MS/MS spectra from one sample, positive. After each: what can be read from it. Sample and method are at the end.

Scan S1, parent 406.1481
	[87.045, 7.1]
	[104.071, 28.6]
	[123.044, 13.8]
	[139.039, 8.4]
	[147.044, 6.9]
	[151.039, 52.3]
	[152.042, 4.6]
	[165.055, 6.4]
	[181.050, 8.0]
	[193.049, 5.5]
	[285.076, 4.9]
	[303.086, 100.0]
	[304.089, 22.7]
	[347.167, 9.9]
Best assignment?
Ion C20H24NO8+, likely [M+H]+ of C20H23NO8; structure open. Retention 1.6 min.
Structure candidates for C20H23NO8 [M+H]+, most likely first: O=C(O)CCCNCc1c(O)cc(O)c2c1OC(c1ccc(O)c(O)c1)C(O)C2 (in silico), p=0.20 | none of these, p=0.80
Peaks: 87.045: C4H7O2+ | 104.071: C4H10NO2+ | 123.044: C7H7O2+ | 139.039: C7H7O3+ | 147.044: C9H7O2+ | 151.039: C8H7O3+ | 165.055: C9H9O3+ | 181.050: C9H9O4+ | 193.049: C10H9O4+ | 285.076: C16H13O5+ | 303.086: C16H15O6+

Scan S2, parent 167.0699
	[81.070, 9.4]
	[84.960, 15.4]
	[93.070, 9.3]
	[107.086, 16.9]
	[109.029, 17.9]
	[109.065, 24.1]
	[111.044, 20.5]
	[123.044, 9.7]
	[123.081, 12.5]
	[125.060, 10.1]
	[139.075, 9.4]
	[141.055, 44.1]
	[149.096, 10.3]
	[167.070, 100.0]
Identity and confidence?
The ion is C9H11O3+. Retention 1.8 min.
Peaks: 81.070: C6H9+ (loss of C3H2O3) | 93.070: C7H9+ (loss of C2H2O3) | 109.029: C6H5O2+ (loss of C3H6O) | 109.065: C7H9O+ (loss of C2H2O2) | 111.044: C6H7O2+ (loss of C3H4O) | 123.044: C7H7O2+ (loss of C2H4O) | 123.081: C8H11O+ (loss of CO2) | 125.060: C7H9O2+ (loss of C2H2O) | 139.075: C8H11O2+ (loss of CO) | 141.055: C7H9O3+ (loss of C2H2) | 167.070: precursor

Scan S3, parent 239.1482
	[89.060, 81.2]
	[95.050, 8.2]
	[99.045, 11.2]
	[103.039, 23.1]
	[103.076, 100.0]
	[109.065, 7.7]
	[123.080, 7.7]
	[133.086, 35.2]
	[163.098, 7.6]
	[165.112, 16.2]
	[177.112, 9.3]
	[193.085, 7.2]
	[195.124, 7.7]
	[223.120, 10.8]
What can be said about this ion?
Ion C10H23O6+, likely [M+H]+ of C10H22O6; structure open. Retention 1.5 min.
Peaks: 89.060: C4H9O2+ | 95.050: C6H7O+ | 99.045: C5H7O2+ | 103.039: C4H7O3+ | 103.076: C5H11O2+ | 109.065: C7H9O+ | 123.080: C8H11O+ | 165.112: C7H17O4+ (loss of C3H6O2) | 195.124: C8H19O5+ (loss of C2H4O)

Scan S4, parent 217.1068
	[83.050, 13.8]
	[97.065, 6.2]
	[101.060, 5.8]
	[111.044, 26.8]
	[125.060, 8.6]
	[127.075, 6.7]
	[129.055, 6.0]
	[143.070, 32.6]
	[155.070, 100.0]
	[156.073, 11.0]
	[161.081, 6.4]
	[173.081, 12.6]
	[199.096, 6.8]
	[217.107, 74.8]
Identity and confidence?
Tentative composition C10H17O5+. Retention 1.8 min.
Peaks: 83.050: C5H7O+ | 97.065: C6H9O+ | 101.060: C5H9O2+ | 111.044: C6H7O2+ | 125.060: C7H9O2+ (loss of C3H8O3) | 127.075: C7H11O2+ (loss of C3H6O3) | 129.055: C6H9O3+ (loss of C4H8O2) | 143.070: C7H11O3+ (loss of C3H6O2) | 155.070: C8H11O3+ (loss of C2H6O2) | 161.081: C7H13O4+ (loss of C3H4O) | 173.081: C8H13O4+ (loss of C2H4O) | 199.096: C10H15O4+ (loss of H2O) | 217.107: precursor

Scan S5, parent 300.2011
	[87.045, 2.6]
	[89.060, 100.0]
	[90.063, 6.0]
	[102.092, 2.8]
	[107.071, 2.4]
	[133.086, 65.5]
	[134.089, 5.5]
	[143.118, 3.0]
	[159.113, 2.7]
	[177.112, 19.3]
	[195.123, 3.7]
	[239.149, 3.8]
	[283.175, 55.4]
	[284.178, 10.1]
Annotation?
[M+NH4]+ of C12H26O7: Hexaethylene glycol, OCCOCCOCCOCCOCCOCCO. Class: Organooxygen compounds. Retention 1.7 min.
Structure candidates for C12H26O7 [M+NH4]+, most likely first: Hexaethylene glycol, OCCOCCOCCOCCOCCOCCO, p=0.93 | none of these, p=0.07
Peaks: 89.060: C4H9O2+ (*CCOCCO) | 283.175: C12H27O7+ (loss of NH3)

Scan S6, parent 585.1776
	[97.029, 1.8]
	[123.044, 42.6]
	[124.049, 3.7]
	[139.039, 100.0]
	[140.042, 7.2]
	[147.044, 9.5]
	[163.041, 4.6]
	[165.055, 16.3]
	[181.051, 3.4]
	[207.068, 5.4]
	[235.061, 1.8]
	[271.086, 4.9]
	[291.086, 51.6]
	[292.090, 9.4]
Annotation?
The ion is C26H33O15+. Retention 1.5 min.
Peaks: 123.044: C7H7O2+ | 139.039: C7H7O3+ | 147.044: C9H7O2+ | 165.055: C9H9O3+

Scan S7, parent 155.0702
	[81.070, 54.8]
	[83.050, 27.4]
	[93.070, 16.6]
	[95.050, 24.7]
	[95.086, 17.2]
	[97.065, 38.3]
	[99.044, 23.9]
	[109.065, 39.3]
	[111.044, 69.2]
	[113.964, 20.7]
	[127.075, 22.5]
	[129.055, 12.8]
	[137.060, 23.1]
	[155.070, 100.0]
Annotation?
The ion is C8H11O3+. Possibly formed in the source. Retention 1.4 min.
Peaks: 81.070: C6H9+ (loss of C2H2O3) | 83.050: C5H7O+ (loss of C3H4O2) | 93.070: C7H9+ (loss of CH2O3) | 95.050: C6H7O+ (loss of C2H4O2) | 97.065: C6H9O+ (loss of C2H2O2) | 99.044: C5H7O2+ (loss of C3H4O) | 109.065: C7H9O+ (loss of CH2O2) | 111.044: C6H7O2+ (loss of C2H4O) | 127.075: C7H11O2+ (loss of CO) | 129.055: C6H9O3+ (loss of C2H2) | 137.060: C8H9O2+ (loss of H2O) | 155.070: precursor

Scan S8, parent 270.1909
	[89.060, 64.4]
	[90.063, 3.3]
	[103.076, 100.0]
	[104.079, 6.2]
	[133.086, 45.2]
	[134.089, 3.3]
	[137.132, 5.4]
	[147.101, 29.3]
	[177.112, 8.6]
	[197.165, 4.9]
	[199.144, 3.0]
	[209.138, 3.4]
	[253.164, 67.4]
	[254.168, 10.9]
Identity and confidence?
[M+NH4]+ of C11H24O6: 2,5,8,11,14-Pentaoxahexadecan-16-ol, COCCOCCOCCOCCOCCO. Retention 1.8 min.
Structure candidates for C11H24O6 [M+NH4]+, most likely first: 2,5,8,11,14-Pentaoxahexadecan-16-ol, COCCOCCOCCOCCOCCO, p=0.95 | none of these, p=0.05
Peaks: 89.060: C4H9O2+ | 103.076: C5H11O2+ (*CCOCCOC) | 137.132: C10H17+ | 147.101: C7H15O3+ (*CCOCCOCCOC)

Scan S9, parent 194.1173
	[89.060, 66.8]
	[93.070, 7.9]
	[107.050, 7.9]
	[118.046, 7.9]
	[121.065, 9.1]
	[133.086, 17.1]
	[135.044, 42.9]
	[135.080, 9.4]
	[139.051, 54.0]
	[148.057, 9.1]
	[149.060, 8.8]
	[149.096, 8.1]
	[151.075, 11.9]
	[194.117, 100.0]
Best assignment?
The ion is C11H16NO2+. Retention 1.0 min.
Peaks: 93.070: C7H9+ | 107.050: C7H7O+ (loss of C4H9NO) | 121.065: C8H9O+ (loss of C3H7NO) | 135.044: C8H7O2+ (loss of C3H9N) | 135.080: C9H11O+ (loss of C2H5NO) | 149.060: C9H9O2+ (loss of C2H7N) | 149.096: C10H13O+ (loss of CH3NO) | 151.075: C9H11O2+ (loss of C2H5N) | 194.117: precursor

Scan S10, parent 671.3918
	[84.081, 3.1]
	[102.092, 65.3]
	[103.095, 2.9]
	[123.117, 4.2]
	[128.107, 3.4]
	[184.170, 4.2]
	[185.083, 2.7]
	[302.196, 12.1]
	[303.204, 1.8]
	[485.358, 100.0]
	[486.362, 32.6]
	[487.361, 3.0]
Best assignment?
No annotation. Retention 1.8 min.

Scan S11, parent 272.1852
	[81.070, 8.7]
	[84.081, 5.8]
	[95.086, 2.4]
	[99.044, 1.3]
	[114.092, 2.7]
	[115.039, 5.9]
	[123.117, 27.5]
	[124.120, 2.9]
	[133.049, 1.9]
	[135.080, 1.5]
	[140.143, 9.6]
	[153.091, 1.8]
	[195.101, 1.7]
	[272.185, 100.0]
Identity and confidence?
Ion C14H26NO4+, likely [M+H]+ of C14H25NO4; structure open. Retention 1.9 min.
Structure candidates for C14H25NO4 [M+H]+, most likely first: CC1(C)CC(OC(=O)CCCC(=O)O)CC(C)(C)N1, p=0.39 | COC(=O)CCC(=O)OC1CC(C)(C)NC(C)(C)C1, p=0.24 | CC(CC(=O)OC1CC(C)(C)NC(C)(C)C1)C(=O)O, p=0.05 | none of these, p=0.32
Peaks: 81.070: C6H9+ | 84.081: C5H10N+ | 95.086: C7H11+ | 99.044: C5H7O2+ | 114.092: C6H12NO+ | 115.039: C5H7O3+ | 123.117: C9H15+ | 133.049: C5H9O4+ | 135.080: C9H11O+ | 140.143: C9H18N+ | 153.091: C9H13O2+ | 195.101: C11H15O3+ (loss of C3H11NO) | 272.185: precursor

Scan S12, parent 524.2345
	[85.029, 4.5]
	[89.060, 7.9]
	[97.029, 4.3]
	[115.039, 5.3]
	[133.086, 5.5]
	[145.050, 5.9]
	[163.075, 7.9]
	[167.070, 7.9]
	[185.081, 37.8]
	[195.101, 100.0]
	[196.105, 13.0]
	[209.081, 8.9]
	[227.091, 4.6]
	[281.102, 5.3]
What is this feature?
Ion C22H38NO13+, likely [M+NH4]+ of C22H34O13; structure open. Retention 1.9 min.
Peaks: 85.029: C4H5O2+ | 89.060: C4H9O2+ | 97.029: C5H5O2+ | 115.039: C5H7O3+ | 145.050: C6H9O4+ | 163.075: C10H11O2+ | 167.070: C9H11O3+ | 185.081: C9H13O4+ | 195.101: C11H15O3+ | 209.081: C11H13O4+ | 227.091: C11H15O5+

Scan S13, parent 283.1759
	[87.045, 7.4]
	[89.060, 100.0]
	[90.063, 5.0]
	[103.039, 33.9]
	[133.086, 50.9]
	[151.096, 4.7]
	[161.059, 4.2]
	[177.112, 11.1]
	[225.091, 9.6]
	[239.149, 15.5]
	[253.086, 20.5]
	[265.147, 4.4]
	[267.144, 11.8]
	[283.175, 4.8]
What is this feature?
Level 3: C12H26O7 | [M+H]+ | Hexaethylene glycol or isomer | C(COCCO)OCCOCCOCCOCCO. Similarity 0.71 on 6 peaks. Retention 1.7 min.
Peaks: 87.045: C4H7O2+ | 89.060: C4H9O2+ | 151.096: C6H15O4+ | 239.149: C10H23O6+ (loss of C2H4O) | 283.175: precursor

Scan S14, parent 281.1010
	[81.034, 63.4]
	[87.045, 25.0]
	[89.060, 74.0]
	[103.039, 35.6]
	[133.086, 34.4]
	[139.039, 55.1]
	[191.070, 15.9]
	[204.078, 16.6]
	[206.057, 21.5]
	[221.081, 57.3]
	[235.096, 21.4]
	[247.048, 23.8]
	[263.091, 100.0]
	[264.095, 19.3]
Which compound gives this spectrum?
The ion is C14H17O6+. Retention 1.8 min.
Peaks: 81.034: C5H5O+ | 87.045: C4H7O2+ | 89.060: C4H9O2+ | 103.039: C4H7O3+ | 139.039: C7H7O3+ | 191.070: C11H11O3+ (loss of C3H6O3) | 204.078: C12H12O3+• | 221.081: C12H13O4+ (loss of C2H4O2) | 235.096: C13H15O4+ (loss of CH2O2) | 263.091: C14H15O5+ (loss of H2O)

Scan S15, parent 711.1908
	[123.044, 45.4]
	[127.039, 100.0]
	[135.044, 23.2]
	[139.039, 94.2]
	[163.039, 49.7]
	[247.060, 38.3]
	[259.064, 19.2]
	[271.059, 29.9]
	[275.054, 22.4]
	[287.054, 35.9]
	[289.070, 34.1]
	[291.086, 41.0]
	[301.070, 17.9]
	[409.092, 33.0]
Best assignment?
Ion C35H35O16+, likely [M+H]+ of C35H34O16; structure open. Class: Flavonoids. Retention 1.6 min.
Structure candidates for C35H34O16 [M+H]+, most likely first: Oc1cc(O)c2c(c1)OC(c1ccc(O)c(O)c1)C(OC1OCC(O)C(O)C1O)C2c1c(O)cc(O)c2c1OC(c1ccc(O)c(O)c1)C(O)C2 (in silico), p=0.16 | Oc1cc(O)c2c(c1)OC(c1ccc(O)c(O)c1)C(O)C2c1c(OC2OCC(O)C(O)C2O)cc(O)c2c1OC(c1ccc(O)c(O)c1)C(O)C2, p=0.06 | none of these, p=0.78
Peaks: 123.044: C7H7O2+ | 127.039: C6H7O3+ | 135.044: C8H7O2+ | 139.039: C7H7O3+ | 163.039: C9H7O3+ | 247.060: C13H11O5+ | 291.086: C15H15O6+ | 301.070: C16H13O6+ | 409.092: C22H17O8+

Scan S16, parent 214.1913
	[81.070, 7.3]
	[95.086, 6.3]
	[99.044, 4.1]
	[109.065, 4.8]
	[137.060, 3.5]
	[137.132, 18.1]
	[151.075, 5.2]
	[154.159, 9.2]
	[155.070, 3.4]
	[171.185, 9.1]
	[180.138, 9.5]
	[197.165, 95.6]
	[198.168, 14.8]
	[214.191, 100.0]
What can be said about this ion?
Ion C11H24N3O+, likely [M+H]+ of C11H23N3O; structure open. Retention 1.2 min.
Structure candidates for C11H23N3O [M+H]+, most likely first: (5-amino-1,3,3-trimethylcyclohexyl)methylurea, CC1(C)CC(N)CC(C)(CNC(N)=O)C1, p=0.23 | [3-(aminomethyl)-3,5,5-trimethylcyclohexyl]urea, CC1(C)CC(NC(N)=O)CC(C)(CN)C1, p=0.04 | none of these, p=0.73
Peaks: 81.070: C6H9+ | 95.086: C7H11+ | 109.065: C7H9O+ | 137.132: C10H17+ (loss of CH7N3O) | 154.159: C10H20N+ (loss of CH4N2O) | 171.185: C10H23N2+ (loss of HNCO) | 197.165: C11H21N2O+ (loss of NH3) | 214.191: precursor

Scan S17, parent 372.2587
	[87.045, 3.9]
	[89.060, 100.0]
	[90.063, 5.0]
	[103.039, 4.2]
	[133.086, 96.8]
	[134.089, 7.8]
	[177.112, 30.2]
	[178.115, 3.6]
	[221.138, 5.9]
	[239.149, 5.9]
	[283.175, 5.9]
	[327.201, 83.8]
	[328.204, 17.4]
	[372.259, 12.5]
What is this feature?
Ion C16H38NO8+, likely [M+NH4]+ of C16H34O8; structure open. Class: Organooxygen compounds. Retention 1.8 min.
Structure candidates for C16H34O8 [M+NH4]+, most likely first: CCOCCOCCOCCOCCOCCOCCOCCO, p=0.20 | none of these, p=0.80
Peaks: 89.060: C4H9O2+ | 103.039: C4H7O3+ | 239.149: C10H23O6+ | 283.175: C12H27O7+ (loss of C4H11NO) | 327.201: C14H31O8+ (loss of C2H7N) | 372.259: precursor

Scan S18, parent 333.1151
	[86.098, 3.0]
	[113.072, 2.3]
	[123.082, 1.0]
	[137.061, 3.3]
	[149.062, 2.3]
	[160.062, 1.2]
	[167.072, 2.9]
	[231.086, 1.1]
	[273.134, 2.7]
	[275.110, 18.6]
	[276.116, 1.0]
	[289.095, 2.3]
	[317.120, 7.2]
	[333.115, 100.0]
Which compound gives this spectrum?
Unassigned. Retention 1.5 min.

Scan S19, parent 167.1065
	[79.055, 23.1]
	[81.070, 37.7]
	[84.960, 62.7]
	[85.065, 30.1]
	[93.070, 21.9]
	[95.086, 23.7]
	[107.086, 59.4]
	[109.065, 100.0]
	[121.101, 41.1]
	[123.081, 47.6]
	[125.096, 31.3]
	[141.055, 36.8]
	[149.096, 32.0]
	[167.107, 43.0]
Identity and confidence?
Ion C10H15O2+, likely [M+H]+ of C10H14O2; structure open. Retention 1.4 min.
Peaks: 79.055: C6H7+ (loss of C4H8O2) | 81.070: C6H9+ (loss of C4H6O2) | 85.065: C5H9O+ (loss of C5H6O) | 93.070: C7H9+ (loss of C3H6O2) | 95.086: C7H11+ (loss of C3H4O2) | 107.086: C8H11+ (loss of C2H4O2) | 109.065: C7H9O+ (loss of C3H6O) | 121.101: C9H13+ (loss of CH2O2) | 123.081: C8H11O+ (loss of C2H4O) | 125.096: C8H13O+ (loss of C2H2O) | 149.096: C10H13O+ (loss of H2O) | 167.107: precursor

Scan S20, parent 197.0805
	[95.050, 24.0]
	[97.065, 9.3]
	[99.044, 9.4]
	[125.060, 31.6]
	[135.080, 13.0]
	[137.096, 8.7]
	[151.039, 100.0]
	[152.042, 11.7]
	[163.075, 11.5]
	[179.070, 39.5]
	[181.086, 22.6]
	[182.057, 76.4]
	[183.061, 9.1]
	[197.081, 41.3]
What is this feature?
The ion is C10H13O4+. Retention 1.8 min.
Peaks: 95.050: C6H7O+ | 97.065: C6H9O+ | 99.044: C5H7O2+ (loss of C5H6O2) | 125.060: C7H9O2+ (loss of C3H4O2) | 135.080: C9H11O+ (loss of CH2O3) | 151.039: C8H7O3+ (loss of C2H6O) | 179.070: C10H11O3+ (loss of H2O) | 182.057: C9H10O4+• | 197.081: precursor

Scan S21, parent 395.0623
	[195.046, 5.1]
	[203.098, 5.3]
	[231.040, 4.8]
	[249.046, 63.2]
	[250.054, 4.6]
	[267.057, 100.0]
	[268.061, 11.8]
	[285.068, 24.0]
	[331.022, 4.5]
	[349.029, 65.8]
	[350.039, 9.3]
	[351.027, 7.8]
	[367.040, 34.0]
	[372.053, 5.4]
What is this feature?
No annotation. Retention 1.0 min.

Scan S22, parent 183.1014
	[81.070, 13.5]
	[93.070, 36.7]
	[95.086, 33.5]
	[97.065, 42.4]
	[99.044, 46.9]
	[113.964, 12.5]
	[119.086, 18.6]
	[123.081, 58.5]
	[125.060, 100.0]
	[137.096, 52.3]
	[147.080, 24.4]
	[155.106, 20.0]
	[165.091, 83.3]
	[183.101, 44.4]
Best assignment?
The ion is C10H15O3+. Retention 1.6 min.
Peaks: 81.070: C6H9+ | 93.070: C7H9+ (loss of C3H6O3) | 95.086: C7H11+ (loss of C3H4O3) | 97.065: C6H9O+ (loss of C4H6O2) | 99.044: C5H7O2+ (loss of C5H8O) | 119.086: C9H11+ (loss of CH2O2 + H2O) | 123.081: C8H11O+ (loss of C2H4O2) | 125.060: C7H9O2+ (loss of C3H6O) | 137.096: C9H13O+ (loss of CH2O2) | 147.080: C10H11O+ (loss of 2 H2O) | 155.106: C9H15O2+ (loss of CO) | 165.091: C10H13O2+ (loss of H2O) | 183.101: precursor

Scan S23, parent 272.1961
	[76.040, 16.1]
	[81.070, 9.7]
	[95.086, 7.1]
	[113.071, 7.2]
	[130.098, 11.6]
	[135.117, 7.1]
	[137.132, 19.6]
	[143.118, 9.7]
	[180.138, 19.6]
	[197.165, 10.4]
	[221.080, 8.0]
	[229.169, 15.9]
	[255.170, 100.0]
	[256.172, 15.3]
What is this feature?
Unknown. Retention 1.4 min.

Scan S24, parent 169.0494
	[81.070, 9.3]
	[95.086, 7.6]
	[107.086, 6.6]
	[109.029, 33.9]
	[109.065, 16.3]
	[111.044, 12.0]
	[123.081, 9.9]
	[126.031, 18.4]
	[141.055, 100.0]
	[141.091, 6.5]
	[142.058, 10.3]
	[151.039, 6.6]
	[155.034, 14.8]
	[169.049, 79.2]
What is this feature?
The ion is C8H9O4+. Retention 1.8 min.
Peaks: 81.070: C6H9+ (loss of C2O4) | 109.029: C6H5O2+ (loss of C2H4O2) | 111.044: C6H7O2+ (loss of C2H2O2) | 126.031: C6H6O3+• | 141.055: C7H9O3+ (loss of CO) | 151.039: C8H7O3+ (loss of H2O) | 155.034: C7H7O4+ (loss of CH2) | 169.049: precursor

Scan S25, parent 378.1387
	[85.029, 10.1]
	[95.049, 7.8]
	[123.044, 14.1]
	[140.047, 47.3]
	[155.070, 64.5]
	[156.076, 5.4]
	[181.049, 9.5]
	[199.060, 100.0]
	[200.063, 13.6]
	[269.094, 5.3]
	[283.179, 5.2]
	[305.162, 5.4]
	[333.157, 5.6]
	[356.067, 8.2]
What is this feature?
[M+NH4]+ of C15H20O10: Glucosyringic acid, COc1cc(C(=O)O)cc(OC)c1OC1OC(CO)C(O)C(O)C1O, or an isomer much like it. Class: Tannins. Retention 1.0 min.
Structure candidates for C15H20O10 [M+NH4]+, most likely first: Glucosyringic acid, COc1cc(C(=O)O)cc(OC)c1OC1OC(CO)C(O)C(O)C1O, p=0.40 | Benzoic acid + 1O, 2MeO, O-Hex, COc1cc(C(=O)OC2OC(CO)C(O)C(O)C2O)cc(OC)c1O, p=0.12 | none of these, p=0.48
Peaks: 85.029: C4H5O2+ | 95.049: C6H7O+ | 123.044: C7H7O2+ | 140.047: C7H8O3+• | 155.070: C8H11O3+ | 181.049: C9H9O4+ | 199.060: C9H11O5+

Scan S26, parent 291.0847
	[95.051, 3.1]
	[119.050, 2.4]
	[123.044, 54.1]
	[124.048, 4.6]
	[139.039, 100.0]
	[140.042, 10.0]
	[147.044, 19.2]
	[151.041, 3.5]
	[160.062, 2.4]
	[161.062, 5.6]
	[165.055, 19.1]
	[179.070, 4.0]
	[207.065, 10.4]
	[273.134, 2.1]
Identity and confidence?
[M+H]+, C15H14O6, Oc1cc(O)c2c(c1)OC(c1ccc(O)c(O)c1)C(O)C2, epicatechin [level 2] Ambiguous: 3`,4,4`,5,7-Pentahydroxyflavan (Oc1cc(O)c2c(c1)OC(c1ccc(O)c(O)c1)CC2O) fits too. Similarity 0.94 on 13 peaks. Retention 1.5 min.
Peaks: 123.044: C7H7O2+ | 139.039: C7H7O3+ | 147.044: C9H7O2+ | 165.055: C9H9O3+ | 179.070: C10H11O3+ | 207.065: C11H11O4+ (loss of C4H4O2)

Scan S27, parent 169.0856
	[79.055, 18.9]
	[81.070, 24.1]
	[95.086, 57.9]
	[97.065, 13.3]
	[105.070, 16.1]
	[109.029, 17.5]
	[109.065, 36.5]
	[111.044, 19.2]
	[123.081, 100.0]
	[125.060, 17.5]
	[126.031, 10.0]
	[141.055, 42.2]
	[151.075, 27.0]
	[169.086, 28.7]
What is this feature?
The ion is C9H13O3+. Retention 1.6 min.
Peaks: 79.055: C6H7+ (loss of C3H6O3) | 81.070: C6H9+ (loss of C3H4O3) | 95.086: C7H11+ (loss of C2H2O3) | 97.065: C6H9O+ (loss of C3H4O2) | 105.070: C8H9+ (loss of CH2O2 + H2O) | 109.029: C6H5O2+ (loss of C3H8O) | 109.065: C7H9O+ (loss of C2H4O2) | 111.044: C6H7O2+ (loss of C3H6O) | 123.081: C8H11O+ (loss of CH2O2) | 125.060: C7H9O2+ (loss of C2H4O) | 141.055: C7H9O3+ (loss of C2H4) | 151.075: C9H11O2+ (loss of H2O) | 169.086: precursor

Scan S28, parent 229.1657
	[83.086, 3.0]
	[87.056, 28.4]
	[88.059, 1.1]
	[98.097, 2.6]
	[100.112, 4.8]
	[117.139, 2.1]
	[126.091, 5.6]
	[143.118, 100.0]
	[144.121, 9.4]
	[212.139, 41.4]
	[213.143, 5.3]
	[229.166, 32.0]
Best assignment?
The ion is C10H21N4O2+. Retention 1.5 min.
Peaks: 87.056: C3H7N2O+ | 100.112: C6H14N+ | 126.091: C7H12NO+ | 143.118: C7H15N2O+ (loss of C3H6N2O) | 212.139: C10H18N3O2+ (loss of NH3) | 229.166: precursor

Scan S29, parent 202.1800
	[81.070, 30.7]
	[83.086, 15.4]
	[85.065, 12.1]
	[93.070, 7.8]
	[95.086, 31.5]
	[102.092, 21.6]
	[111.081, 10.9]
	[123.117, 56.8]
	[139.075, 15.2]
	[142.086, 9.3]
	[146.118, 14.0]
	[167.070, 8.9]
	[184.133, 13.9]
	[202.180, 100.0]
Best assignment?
The ion is C11H24NO2+. Retention 1.7 min.
Peaks: 81.070: C6H9+ | 83.086: C6H11+ | 85.065: C5H9O+ | 93.070: C7H9+ | 95.086: C7H11+ | 111.081: C7H11O+ (loss of C4H13NO) | 123.117: C9H15+ (loss of C2H9NO2) | 202.180: precursor

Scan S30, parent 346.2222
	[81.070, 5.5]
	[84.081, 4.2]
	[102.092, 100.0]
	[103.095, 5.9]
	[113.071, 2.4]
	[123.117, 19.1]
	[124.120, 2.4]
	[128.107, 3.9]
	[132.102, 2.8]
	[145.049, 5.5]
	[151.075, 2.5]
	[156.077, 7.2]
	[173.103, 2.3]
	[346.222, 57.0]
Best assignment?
Ion C17H32NO6+, likely [M+H]+ of C17H31NO6; structure open. Retention 1.2 min.
Structure candidates for C17H31NO6 [M+H]+, most likely first: CC1(C)CC(OC(=O)CCC(=O)OCCO)CC(C)(C)N1CCO (in silico), p=0.16 | CC1(C)CC(OCCOC(=O)CCC(=O)O)CC(C)(C)N1CCO (in silico), p=0.05 | none of these, p=0.79
Peaks: 81.070: C6H9+ | 84.081: C5H10N+ | 102.092: C5H12NO+ | 123.117: C9H15+ | 145.049: C6H9O4+ | 346.222: precursor

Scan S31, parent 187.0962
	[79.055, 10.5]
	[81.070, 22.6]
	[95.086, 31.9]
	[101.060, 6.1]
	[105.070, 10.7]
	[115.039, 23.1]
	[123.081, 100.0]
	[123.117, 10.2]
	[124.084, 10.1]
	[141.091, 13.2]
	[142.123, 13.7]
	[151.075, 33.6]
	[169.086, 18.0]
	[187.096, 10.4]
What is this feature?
The ion is C9H15O4+. Retention 1.6 min.
Peaks: 79.055: C6H7+ | 81.070: C6H9+ | 95.086: C7H11+ (loss of C2H4O4) | 101.060: C5H9O2+ (loss of C4H6O2) | 105.070: C8H9+ (loss of CH6O4) | 115.039: C5H7O3+ (loss of C4H8O) | 123.081: C8H11O+ (loss of CH2O2 + H2O) | 141.091: C8H13O2+ (loss of CH2O2) | 151.075: C9H11O2+ (loss of 2 H2O) | 169.086: C9H13O3+ (loss of H2O) | 187.096: precursor

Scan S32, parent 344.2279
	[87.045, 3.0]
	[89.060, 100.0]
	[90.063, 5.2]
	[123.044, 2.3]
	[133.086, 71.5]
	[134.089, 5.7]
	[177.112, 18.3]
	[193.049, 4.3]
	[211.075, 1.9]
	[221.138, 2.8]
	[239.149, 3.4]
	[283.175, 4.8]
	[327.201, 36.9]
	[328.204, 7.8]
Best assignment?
[M+NH4]+ of C14H30O8: heptaethylene glycol, OCCOCCOCCOCCOCCOCCOCCO. Class: Organooxygen compounds. Retention 1.8 min.
Structure candidates for C14H30O8 [M+NH4]+, most likely first: heptaethylene glycol, OCCOCCOCCOCCOCCOCCOCCO, p=0.96 | none of these, p=0.04
Peaks: 89.060: C4H9O2+ (*CCOCCO) | 283.175: C12H27O7+ (*OCCOCCOCCOCCOCCOCCO)

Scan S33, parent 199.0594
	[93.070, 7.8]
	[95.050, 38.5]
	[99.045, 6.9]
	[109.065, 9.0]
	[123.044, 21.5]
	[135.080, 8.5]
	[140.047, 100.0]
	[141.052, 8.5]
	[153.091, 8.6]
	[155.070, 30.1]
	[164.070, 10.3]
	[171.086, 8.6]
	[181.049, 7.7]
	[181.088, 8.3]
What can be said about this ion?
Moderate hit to Syringic acid, COc1cc(C(=O)O)cc(OC)c1O; C9H10O5 as [M+H]+. The formula is firmer than the structure. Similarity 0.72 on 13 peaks. Retention 1.0 min.
Peaks: 95.050: C6H7O+ | 123.044: C7H7O2+ (loss of C2H4O3) | 140.047: C7H8O3+• | 155.070: C8H11O3+ (loss of CO2) | 181.049: C9H9O4+ (loss of H2O)

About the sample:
Organism: Homo sapiens
Acquired on: Q Exactive
Preparation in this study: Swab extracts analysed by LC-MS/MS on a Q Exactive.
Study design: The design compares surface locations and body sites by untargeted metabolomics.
Sample metadata: area: left; material: skin swab
Dataset: MS Human habitat Group 3
